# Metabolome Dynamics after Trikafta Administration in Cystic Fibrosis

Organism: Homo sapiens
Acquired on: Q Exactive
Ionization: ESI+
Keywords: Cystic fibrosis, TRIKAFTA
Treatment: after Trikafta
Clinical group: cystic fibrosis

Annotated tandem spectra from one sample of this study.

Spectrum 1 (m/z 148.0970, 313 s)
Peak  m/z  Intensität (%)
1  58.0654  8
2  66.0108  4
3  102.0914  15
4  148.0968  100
Composition C6H14NO3+; not identified further. (p = 1.00).
Fragment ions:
148.0968: precursor
102.0914: C5H12NO+
66.0108: C4H2O+•
58.0654: C3H8N+

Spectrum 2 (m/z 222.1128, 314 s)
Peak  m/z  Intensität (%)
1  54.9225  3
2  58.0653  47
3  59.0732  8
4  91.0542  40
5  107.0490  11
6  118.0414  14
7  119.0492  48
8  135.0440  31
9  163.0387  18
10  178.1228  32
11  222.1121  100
Composition C12H16NO3+; not identified further. (p = 1.00).
Fragment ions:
222.1121: precursor
178.1228: C11H16NO+
163.0387: C9H7O3+
135.0440: C8H7O2+
119.0492: C8H7O+
118.0414: C8H6O+•
107.0490: C7H7O+
91.0542: C7H7+
58.0653: C3H8N+

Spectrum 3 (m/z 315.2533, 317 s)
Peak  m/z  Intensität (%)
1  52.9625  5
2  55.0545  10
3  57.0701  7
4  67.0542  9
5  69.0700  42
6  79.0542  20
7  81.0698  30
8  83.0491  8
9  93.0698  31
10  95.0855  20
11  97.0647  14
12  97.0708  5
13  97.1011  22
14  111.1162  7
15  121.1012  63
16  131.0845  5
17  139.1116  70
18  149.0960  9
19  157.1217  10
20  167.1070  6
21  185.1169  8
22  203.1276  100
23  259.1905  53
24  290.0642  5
[M+H]+, C18H34O4, CCCCOC(=O)CCCCCCCCC(=O)OCCCC, Dibutyl sebacate [level 2].
Fragment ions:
259.1905: C14H27O4+ (*OC(=O)CCCCCCCCC(=O)OCCCC)
203.1276: C10H19O4+
185.1169: C10H17O3+
167.1070: C10H15O2+
157.1217: C9H17O2+ (*CCCCC(=O)OCCCC)
149.0960: C10H13O+
139.1116: C9H15O+
121.1012: C9H13+
111.1162: C8H15+
97.1011: C7H13+
97.0647: C6H9O+
95.0855: C7H11+
93.0698: C7H9+
83.0491: C5H7O+
81.0698: C6H9+
79.0542: C6H7+
69.0700: C5H9+
67.0542: C5H7+
57.0701: C4H9+ (*CCCC)
55.0545: C4H7+

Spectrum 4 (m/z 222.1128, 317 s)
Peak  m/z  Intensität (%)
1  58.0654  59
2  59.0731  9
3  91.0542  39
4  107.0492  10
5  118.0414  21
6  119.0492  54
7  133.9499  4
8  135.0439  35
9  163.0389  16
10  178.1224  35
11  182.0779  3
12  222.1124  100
Composition C12H16NO3+; not identified further. (p = 1.00).
Fragment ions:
222.1124: precursor
178.1224: C11H16NO+
163.0389: C9H7O3+
135.0439: C8H7O2+
119.0492: C8H7O+
118.0414: C8H6O+•
107.0492: C7H7O+
91.0542: C7H7+
58.0654: C3H8N+

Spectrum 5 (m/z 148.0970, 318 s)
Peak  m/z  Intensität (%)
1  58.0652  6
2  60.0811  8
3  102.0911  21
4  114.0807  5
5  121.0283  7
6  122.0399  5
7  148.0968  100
Composition C6H14NO3+; not identified further. (p = 1.00).
Fragment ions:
148.0968: precursor
102.0911: C5H12NO+
60.0811: C3H10N+
58.0652: C3H8N+
